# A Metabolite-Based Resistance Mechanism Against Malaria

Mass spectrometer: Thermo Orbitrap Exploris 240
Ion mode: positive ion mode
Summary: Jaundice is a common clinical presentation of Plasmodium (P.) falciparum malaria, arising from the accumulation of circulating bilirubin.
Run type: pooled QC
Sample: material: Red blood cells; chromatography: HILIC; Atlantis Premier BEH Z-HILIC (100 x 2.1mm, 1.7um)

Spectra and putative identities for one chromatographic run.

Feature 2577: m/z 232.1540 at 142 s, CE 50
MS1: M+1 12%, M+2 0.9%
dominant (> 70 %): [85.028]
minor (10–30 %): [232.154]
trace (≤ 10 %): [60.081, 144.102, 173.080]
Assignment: CAR 4:0, C11H21NO4, [M+H]+; acylcarnitine by its class-specific fragments.
Assigned peaks: 232.154 precursor; 173.080 C8H13O4+ loss of C3H9N; 85.028 C4H5O2+; 60.081 C3H10N+

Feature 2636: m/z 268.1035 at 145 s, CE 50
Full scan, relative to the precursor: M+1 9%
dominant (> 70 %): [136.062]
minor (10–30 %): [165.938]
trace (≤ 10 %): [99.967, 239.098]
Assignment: Ion formula C10H14N5O4+; adduct and structure open.
Assigned peaks: 136.062 C5H6N5+
Ranked candidates for C10H13N5O4 [M+H]+: 2-(hydroxymethyl)-5-(2-imino-1H-purin-9-yl)oxolane-3,4-diol, N=c1nc2c(c[nH]1)ncn2C1OC(CO)C(O)C1O 0.18; Adenosine, Nc1ncnc2c1ncn2C1OC(CO)C(O)C1O 0.06; 2-(6-aminopurin-9-yl)oxane-3,4,5-triol, Nc1ncnc2c1ncn2C1OCC(O)C(O)C1O 0.05; something else 0.71

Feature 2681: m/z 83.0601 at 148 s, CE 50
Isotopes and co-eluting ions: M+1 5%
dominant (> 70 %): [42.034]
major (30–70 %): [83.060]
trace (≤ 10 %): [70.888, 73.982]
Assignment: Ion formula C4H7N2+; adduct and structure open.
Assigned peaks: 83.060 precursor; 42.034 C2H4N+ loss of C2H3N

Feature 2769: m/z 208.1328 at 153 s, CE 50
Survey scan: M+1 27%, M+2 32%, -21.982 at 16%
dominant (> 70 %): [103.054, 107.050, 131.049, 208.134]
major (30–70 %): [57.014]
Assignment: Ion formula C12H18NO2+; adduct and structure open.
Assigned peaks: 208.134 precursor; 131.049 C9H7O+ loss of C3H11NO; 107.050 C7H7O+; 103.054 C8H7+

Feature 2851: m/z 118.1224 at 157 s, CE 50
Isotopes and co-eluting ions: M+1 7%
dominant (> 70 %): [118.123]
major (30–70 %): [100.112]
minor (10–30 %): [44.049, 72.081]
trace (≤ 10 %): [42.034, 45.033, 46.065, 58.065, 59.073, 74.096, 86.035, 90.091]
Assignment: Level 2: N,N-Diethylethanolamine | C6H15NO | [M+H]+ | CCN(CC)CCO.
Assigned peaks: 118.123 precursor; 100.112 C6H14N+ loss of H2O; 74.096 C4H12N+ loss of C2H4O; 72.081 C4H10N+ loss of C2H6O; 45.033 C2H5O+ loss of C4H11N; 44.049 C2H6N+ loss of C4H10O

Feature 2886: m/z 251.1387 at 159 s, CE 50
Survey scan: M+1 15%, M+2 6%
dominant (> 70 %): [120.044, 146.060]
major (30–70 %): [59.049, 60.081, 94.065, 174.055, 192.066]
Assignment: Ion formula C13H19N2O3+; adduct and structure open.
Assigned peaks: 192.066 C10H10NO3+ loss of C3H9N; 174.055 C10H8NO2+ loss of C3H11NO; 146.060 C9H8NO+; 120.044 C7H6NO+; 94.065 C6H8N+; 60.081 C3H10N+; 59.049 C3H7O+

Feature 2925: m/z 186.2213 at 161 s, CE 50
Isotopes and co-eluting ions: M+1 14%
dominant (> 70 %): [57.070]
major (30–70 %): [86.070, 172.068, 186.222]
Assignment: Ion formula C12H28N+; adduct and structure open. Class: Organonitrogen compounds.
Assigned peaks: 186.222 precursor; 57.070 C4H9+

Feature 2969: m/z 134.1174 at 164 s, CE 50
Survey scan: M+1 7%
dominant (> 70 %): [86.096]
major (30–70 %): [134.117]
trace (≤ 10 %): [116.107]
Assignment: Ion formula C6H16NO2+; adduct and structure open.
Assigned peaks: 134.117 precursor; 86.096 C5H12N+ loss of CH4O2

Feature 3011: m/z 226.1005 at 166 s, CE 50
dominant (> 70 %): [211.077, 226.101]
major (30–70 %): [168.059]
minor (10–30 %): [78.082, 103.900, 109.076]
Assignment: Ion C10H16N3OS+, likely [M+H]+ of C10H15N3OS; structure open.
Assigned peaks: 226.101 precursor; 211.077 C9H13N3OS+•; 168.059 C7H10N3S+ loss of C3H6O; 109.076 C6H9N2+

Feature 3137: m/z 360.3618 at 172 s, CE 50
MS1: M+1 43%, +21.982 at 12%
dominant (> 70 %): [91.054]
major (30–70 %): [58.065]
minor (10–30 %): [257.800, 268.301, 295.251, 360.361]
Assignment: Ion formula C25H46N+; adduct and structure open. Class: Benzene and substituted derivatives.
Assigned peaks: 360.361 precursor; 268.301 C18H38N+ loss of C7H8; 91.054 C7H7+; 58.065 C3H8N+

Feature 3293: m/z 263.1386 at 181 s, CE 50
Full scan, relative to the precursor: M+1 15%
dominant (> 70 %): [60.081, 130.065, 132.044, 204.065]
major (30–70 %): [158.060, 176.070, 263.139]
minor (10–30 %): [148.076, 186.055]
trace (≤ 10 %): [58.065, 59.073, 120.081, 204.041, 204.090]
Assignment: Ion formula C14H19N2O3+; adduct and structure open.
Assigned peaks: 263.139 precursor; 204.065 C11H10NO3+ loss of C3H9N; 186.055 C11H8NO2+ loss of C3H11NO; 176.070 C10H10NO2+ loss of C4H9NO; 158.060 C10H8NO+; 148.076 C9H10NO+; 132.044 C8H6NO+; 130.065 C9H8N+; 120.081 C8H10N+; 60.081 C3H10N+; 58.065 C3H8N+
Ranked candidates for C14H18N2O3 [M]+: C[N+](C)(C)C(Cc1c[nH]c2ccc(O)cc12)C(=O)[O-] 0.30; something else 0.70

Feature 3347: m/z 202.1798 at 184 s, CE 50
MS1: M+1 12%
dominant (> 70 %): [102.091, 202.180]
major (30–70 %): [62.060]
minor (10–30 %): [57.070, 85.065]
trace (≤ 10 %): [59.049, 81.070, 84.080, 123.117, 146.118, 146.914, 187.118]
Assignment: 4-Hydroxy-1-(2-hydroxyethyl)-2,2,6,6-tetramethylpiperidine, C11H23NO2, [M+H]+, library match (level 2). SMILES CC1(C)CC(O)CC(C)(C)N1CCO.
Assigned peaks: 202.180 precursor; 146.118 C7H16NO2+ loss of C4H8; 123.117 C9H15+ loss of C2H9NO2; 102.091 C5H12NO+; 85.065 C5H9O+; 84.080 C5H10N+ tetrahydropyridinium (piperidine type); 81.070 C6H9+; 62.060 C2H8NO+; 59.049 C3H7O+; 57.070 C4H9+

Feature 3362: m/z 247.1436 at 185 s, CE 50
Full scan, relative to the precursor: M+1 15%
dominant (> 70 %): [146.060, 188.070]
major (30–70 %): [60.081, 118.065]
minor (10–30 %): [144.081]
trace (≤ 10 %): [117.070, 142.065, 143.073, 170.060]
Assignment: Neutral formula C14H18N2O2 ([M+H]+); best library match Hypaphorine, SMILES C(Cc1c[nH]c2ccccc12)(C(=O)[O-])[N+](C)(C)C. Compound class: Organic acids and derivatives > Carboxylic acids and derivatives.
Assigned peaks: 188.070 C11H10NO2+ loss of C3H9N; 170.060 C11H8NO+ loss of C3H11NO; 146.060 C9H8NO+; 144.081 C10H10N+; 142.065 C10H8N+; 118.065 C8H8N+; 117.070 C9H9+; 60.081 C3H10N+ protonated trimethylamine

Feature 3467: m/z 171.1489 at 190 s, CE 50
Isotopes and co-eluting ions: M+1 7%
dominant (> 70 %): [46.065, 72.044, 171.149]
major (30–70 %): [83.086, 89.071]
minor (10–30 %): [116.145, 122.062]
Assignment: Best structure, with high confidence: 3-Cyclohexyl-1,1-dimethylurea, CN(C)C(=O)NC1CCCCC1 (C9H18N2O, [M+H]+). Class: Organic carbonic acids and derivatives.
Assigned peaks: 171.149 precursor; 89.071 C3H9N2O+ loss of C6H10; 83.086 C6H11+ loss of C3H8N2O; 72.044 C3H6NO+ loss of C6H13N; 46.065 C2H8N+
Ranked candidates for C9H18N2O [M+H]+: 3-Cyclohexyl-1,1-dimethylurea, CN(C)C(=O)NC1CCCCC1 0.90; something else 0.10

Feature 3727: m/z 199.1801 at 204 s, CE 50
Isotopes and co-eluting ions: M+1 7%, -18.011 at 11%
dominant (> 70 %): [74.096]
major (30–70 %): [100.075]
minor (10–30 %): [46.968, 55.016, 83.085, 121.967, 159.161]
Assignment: Ion C11H23N2O+, likely [M+H]+ of C11H22N2O; structure open.
Assigned peaks: 100.075 C5H10NO+ loss of C6H13N; 83.085 C6H11+; 74.096 C4H12N+
Ranked candidates for C11H22N2O [M+H]+: 3-cyclohexyl-1,1-diethylurea, CCN(CC)C(=O)NC1CCCCC1 0.20; something else 0.80

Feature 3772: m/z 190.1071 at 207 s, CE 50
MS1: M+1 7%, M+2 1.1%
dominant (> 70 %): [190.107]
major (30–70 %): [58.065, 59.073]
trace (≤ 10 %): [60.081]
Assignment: Ion formula C8H16NO4+; adduct and structure open. Class: Carboxylic acids and derivatives.
Assigned peaks: 190.107 precursor; 60.081 C3H10N+; 58.065 C3H8N+

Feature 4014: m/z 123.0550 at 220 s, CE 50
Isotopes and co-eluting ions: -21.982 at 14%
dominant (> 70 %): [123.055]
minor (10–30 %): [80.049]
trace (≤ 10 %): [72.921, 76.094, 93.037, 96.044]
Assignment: Ion C6H7N2O+, likely [M+H]+ of C6H6N2O; structure open.
Assigned peaks: 123.055 precursor; 96.044 C5H6NO+ loss of HCN; 80.049 C5H6N+ loss of HNCO
Ranked candidates for C6H6N2O [M+H]+: Nicotinamide, NC(=O)c1cccnc1 0.30; Isonicotinamide, NC(=O)c1ccncc1 0.30; something else 0.40

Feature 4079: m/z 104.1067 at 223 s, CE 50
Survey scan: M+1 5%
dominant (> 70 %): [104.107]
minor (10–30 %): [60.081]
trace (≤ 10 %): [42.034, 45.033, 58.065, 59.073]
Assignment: Best structure, with high confidence: Choline, C[N+](C)(C)CCO (C5H14NO, [M]+).
Assigned peaks: 104.107 precursor; 60.081 C3H10N+ protonated trimethylamine; 58.065 C3H8N+ dimethyliminium; 45.033 C2H5O+ loss of C3H9N; 42.034 C2H4N+ loss of C3H10O
Ranked candidates for C5H14NO [M]+: Choline, C[N+](C)(C)CCO 0.95; something else 0.05

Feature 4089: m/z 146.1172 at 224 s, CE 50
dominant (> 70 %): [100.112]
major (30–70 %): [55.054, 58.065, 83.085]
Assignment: Ion formula C7H16NO2+; adduct and structure open. Class: Carboxylic acids and derivatives.
Assigned peaks: 100.112 C6H14N+ loss of CH2O2; 83.085 C6H11+ loss of CH5NO2; 58.065 C3H8N+ loss of C4H8O2; 55.054 C4H7+ loss of C3H9NO2

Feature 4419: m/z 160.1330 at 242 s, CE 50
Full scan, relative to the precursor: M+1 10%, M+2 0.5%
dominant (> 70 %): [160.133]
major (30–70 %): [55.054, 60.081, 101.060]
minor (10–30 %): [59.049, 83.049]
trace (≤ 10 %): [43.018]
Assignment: Ion formula C8H18NO2+; adduct and structure open.
Assigned peaks: 160.133 precursor; 101.060 C5H9O2+ loss of C3H9N; 83.049 C5H7O+ loss of C3H11NO; 60.081 C3H10N+; 59.049 C3H7O+; 55.054 C4H7+; 43.018 C2H3O+
